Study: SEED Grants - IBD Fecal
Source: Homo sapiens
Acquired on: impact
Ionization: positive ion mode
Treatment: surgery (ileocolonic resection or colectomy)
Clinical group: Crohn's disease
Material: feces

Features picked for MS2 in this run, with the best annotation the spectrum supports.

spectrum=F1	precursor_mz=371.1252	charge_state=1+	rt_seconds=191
264.0546 2
265.0608 7 "C15H9N2O3+"
266.0676 2
279.0438 1
291.1127 10
292.1166 2
307.1092 6 "C18H15N2O3+"
325.1221 2
335.1035 100 "C19H15N2O4+"
336.1072 19
337.1087 2
353.1149 61 "C19H17N2O5+"
354.1176 11
371.1256 5 "C19H19N2O6+ precursor"
Annotation: Ion formula C19H19N2O6+; adduct and structure open.

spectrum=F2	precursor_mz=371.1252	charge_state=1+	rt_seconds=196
214.1120 6
247.9364 6
265.0621 5 "C15H9N2O3+"
291.1130 12 "C18H15N2O2+"
307.1109 5 "C18H15N2O3+"
333.0885 69
334.0858 9
335.1035 100 "C19H15N2O4+"
336.1052 9
351.1016 33
352.0986 10
353.1143 48 "C19H17N2O5+"
354.1254 4
Annotation: Ion formula C19H19N2O6+; adduct and structure open.

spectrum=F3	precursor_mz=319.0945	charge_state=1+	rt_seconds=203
182.0632 7 "C12H8NO+"
199.0859 13
211.0847 10
213.0664 10 "C12H9N2O2+"
227.0833 31 "C13H11N2O2+"
239.0811 11
255.0777 52 "C14H11N2O3+"
256.0794 11
273.0901 12 "C14H13N2O4+"
283.0730 100 "C15H11N2O4+"
284.0765 10
301.0826 86 "C15H13N2O5+"
302.0865 10
319.0941 14 "C15H15N2O6+ precursor"
Annotation: Likely formula C15H14N2O6 ([M+H]+, ion C15H15N2O6+).

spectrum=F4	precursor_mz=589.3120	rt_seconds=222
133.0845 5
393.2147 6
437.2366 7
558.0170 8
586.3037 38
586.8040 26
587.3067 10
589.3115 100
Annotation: No annotation.

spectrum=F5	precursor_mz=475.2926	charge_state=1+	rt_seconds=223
70.0664 7 "C4H8N+"
72.0815 4 "C4H10N+"
120.0817 36 "C8H10N+"
121.0842 3
183.1490 3
217.1375 3
219.1512 16 "C13H19N2O+"
220.1568 3
229.1562 100 "C11H21N2O3+"
230.1583 15
231.1595 2
245.1318 2
247.1458 3
376.2253 2
Annotation: Ion formula C25H39N4O5+; adduct and structure open.

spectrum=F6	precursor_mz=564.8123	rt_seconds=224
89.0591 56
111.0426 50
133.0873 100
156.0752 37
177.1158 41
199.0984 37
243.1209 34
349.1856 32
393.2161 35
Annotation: Unassigned.

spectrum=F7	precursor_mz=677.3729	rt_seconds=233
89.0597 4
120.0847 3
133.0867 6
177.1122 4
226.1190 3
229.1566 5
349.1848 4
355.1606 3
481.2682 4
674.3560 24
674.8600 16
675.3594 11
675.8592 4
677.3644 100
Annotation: No annotation.

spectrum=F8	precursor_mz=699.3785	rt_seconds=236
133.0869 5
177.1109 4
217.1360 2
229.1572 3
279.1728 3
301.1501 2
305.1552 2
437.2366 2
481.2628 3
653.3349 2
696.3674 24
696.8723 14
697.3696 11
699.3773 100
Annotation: Unassigned.

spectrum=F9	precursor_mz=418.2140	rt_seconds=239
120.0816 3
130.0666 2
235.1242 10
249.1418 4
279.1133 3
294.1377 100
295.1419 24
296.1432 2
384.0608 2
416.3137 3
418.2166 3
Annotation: Unknown.

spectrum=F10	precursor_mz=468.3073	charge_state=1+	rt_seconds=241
110.0721 33 "C5H8N3+"
111.0749 4
119.0879 2 "C9H11+"
155.1062 3
156.0777 28 "C6H10N3O2+"
157.0838 3
180.1021 3 "C10H14NO2+"
341.0479 3
422.2998 25
423.3049 7
424.3135 4
448.0698 2
466.2899 5
468.3085 100 "C24H42N3O6+ precursor"
Annotation: Likely formula C24H41N3O6 ([M+H]+, ion C24H42N3O6+).

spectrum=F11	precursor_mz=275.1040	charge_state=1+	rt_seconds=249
94.0667 5 "C6H8N+"
122.0618 17 "C7H8NO+"
173.1084 5 "C11H13N2+"
186.0920 10 "C12H12NO+"
189.1036 4
201.0658 9 "C11H9N2O2+"
201.1048 23 "C12H13N2O+"
213.1045 6 "C13H13N2O+"
214.0748 5
229.0989 46 "C13H13N2O2+"
230.1015 6
257.0936 100 "C14H13N2O3+"
258.0949 11
275.1023 11 "C14H15N2O4+ precursor"
Annotation: Likely formula C14H14N2O4 ([M+H]+, ion C14H15N2O4+). Class: Pyridines and derivatives.

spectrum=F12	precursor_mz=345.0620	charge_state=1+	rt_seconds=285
137.0231 5 "C7H5O3+"
244.0383 3
272.0305 3
273.0399 7 "C14H9O6+"
274.0480 2
284.0334 4
285.0407 3
301.0377 4
302.0413 9
329.0324 6 "C16H9O8+"
330.0386 100
331.0422 13
332.0442 3
345.0607 53 "C17H13O8+ precursor"
Annotation: Likely formula C17H12O8 ([M+H]+, ion C17H13O8+). Class: Flavonoids.
Candidates for C17H12O8 [M+H]+, with the chance of each: 5,3',4'-Trihydroxy-3-methoxy-6,7-methylenedioxyflavone, COc1c(-c2ccc(O)c(O)c2)oc2cc3c(c(O)c2c1=O)OCO3 (48%); Wharangin, COc1c(-c2ccc(O)c(O)c2)oc2c3c(cc(O)c2c1=O)OCO3 (6%); not listed (46%)
